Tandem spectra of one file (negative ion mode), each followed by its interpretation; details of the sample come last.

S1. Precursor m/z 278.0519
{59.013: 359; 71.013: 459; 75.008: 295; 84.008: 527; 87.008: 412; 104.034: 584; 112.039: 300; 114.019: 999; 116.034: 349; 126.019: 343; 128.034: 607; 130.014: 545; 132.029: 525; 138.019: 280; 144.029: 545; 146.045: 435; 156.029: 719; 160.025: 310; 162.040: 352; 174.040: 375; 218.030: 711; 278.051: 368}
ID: The ion is C9H12NO9-. Estimated probability 0.98. RT 524 s. CE 30.
Peaks: 278.051 precursor | 218.030 C7H8NO7- | 174.040 C6H8NO5- | 162.040 C5H8NO5- | 160.025 C5H6NO5- | 156.029 C6H6NO4- | 146.045 C5H8NO4- | 144.029 C5H6NO4- | 138.019 C6H4NO3- | 132.029 C4H6NO4- | 130.014 C4H4NO4- | 128.034 C5H6NO3- | 126.019 C5H4NO3- | 116.034 C4H6NO3- | 114.019 C4H4NO3- | 112.039 C5H6NO2- | 104.034 C3H6NO3- | 87.008 C3H3O3- | 84.008 C3H2NO2- | 75.008 C2H3O3- | 71.013 C3H3O2- | 59.013 C2H3O2-

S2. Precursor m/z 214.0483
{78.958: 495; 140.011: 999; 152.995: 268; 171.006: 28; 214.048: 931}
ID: The ion is C5H13NO6P-. Estimated probability 1.00. RT 523 s. CE 30.
Peaks: 214.048 precursor | 152.995 C3H6O5P- | 140.011 C2H7NO4P- | 78.958 O3P-

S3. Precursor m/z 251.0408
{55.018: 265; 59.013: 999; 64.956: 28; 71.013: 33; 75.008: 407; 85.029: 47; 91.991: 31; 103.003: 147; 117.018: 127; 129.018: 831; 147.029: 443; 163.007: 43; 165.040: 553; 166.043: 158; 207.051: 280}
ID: Ion C8H11O9-, likely [M-H]- of C8H12O9; structure open. Estimated probability 0.99. RT 526 s. CE 30.
Peaks: 207.051 C7H11O7- | 165.040 C5H9O6- | 147.029 C5H7O5- | 129.018 C5H5O4- | 117.018 C4H5O4- | 103.003 C3H3O4- | 85.029 C4H5O2- | 75.008 C2H3O3- | 59.013 C2H3O2- | 55.018 C3H3O-

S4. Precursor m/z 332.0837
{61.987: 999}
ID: The ion is C9H18NO12-. Estimated probability 0.97. RT 528 s. CE 30.

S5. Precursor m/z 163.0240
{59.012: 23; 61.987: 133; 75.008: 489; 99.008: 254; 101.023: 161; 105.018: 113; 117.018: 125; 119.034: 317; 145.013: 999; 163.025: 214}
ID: Precursor ion composition C5H7O6-; no structure assigned. RT 537 s. CE 30.
Peaks: 163.025 precursor | 145.013 C5H5O5- | 119.034 C4H7O4- | 117.018 C4H5O4- | 105.018 C3H5O4- | 101.023 C4H5O3- | 99.008 C4H3O3- | 75.008 C2H3O3-

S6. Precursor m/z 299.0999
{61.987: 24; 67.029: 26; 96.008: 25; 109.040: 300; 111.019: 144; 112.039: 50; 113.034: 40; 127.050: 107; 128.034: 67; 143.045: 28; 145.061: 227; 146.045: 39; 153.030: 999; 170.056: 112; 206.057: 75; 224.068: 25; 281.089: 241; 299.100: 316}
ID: The ion is C11H15N4O6-. Estimated probability 0.98. RT 535 s. CE 30.
Peaks: 299.100 precursor | 206.057 C9H8N3O3- | 170.056 C6H8N3O3- | 153.030 C6H5N2O3- | 145.061 C5H9N2O3- | 128.034 C5H6NO3- | 127.050 C5H7N2O2- | 112.039 C5H6NO2- | 111.019 C4H3N2O2- | 109.040 C5H5N2O-

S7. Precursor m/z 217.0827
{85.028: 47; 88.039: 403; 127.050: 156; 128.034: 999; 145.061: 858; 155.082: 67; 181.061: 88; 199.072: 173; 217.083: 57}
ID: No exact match. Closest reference: gamma-Glutamylglutamine, NC(=O)CCC(NC(=O)CCC(N)C(=O)O)C(=O)O ([M-H]- 274.1045), shifted by -57.0215 (-C2H3NO). 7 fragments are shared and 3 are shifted. Ion C8H13N2O5-, neutral C8H14N2O5. Suggests a glycine residue removed. The link is tentative. RT 536 s. CE 30.
Peaks: 217.083 precursor | 199.072 C8H11N2O4- | 181.061 C8H9N2O3- | 155.082 C7H11N2O2- | 145.061 C5H9N2O3- | 128.034 C5H6NO3- | 127.050 C5H7N2O2- | 88.039 C3H6NO2-

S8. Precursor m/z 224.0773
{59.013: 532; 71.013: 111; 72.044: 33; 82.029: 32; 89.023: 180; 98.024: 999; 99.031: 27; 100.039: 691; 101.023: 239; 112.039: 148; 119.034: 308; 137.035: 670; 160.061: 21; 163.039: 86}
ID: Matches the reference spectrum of 2-amino-3,4,5,6-tetrahydroxyhexanal. Formula C6H13NO5, ion [M+HCOO]-, structure NC(C=O)C(O)C(O)C(O)CO. RT 531 s. CE 30.
Peaks: 160.061 C6H10NO4- | 119.034 C4H7O4- (piece *C(O)C(O)C(O)CO) | 112.039 C5H6NO2- | 101.023 C4H5O3- | 100.039 C4H6NO2- | 98.024 C4H4NO2- | 89.023 C3H5O3- | 82.029 C4H4NO- | 72.044 C3H6NO- | 71.013 C3H3O2- | 59.013 C2H3O2-

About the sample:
Sample origin: Arabidopsis thaliana
Acquired on: Thermo Q Exactive HF hybrid Orbitrap
This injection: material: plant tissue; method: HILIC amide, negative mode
Title: Arabidopsis Nit1 knockout metabolomics
Repository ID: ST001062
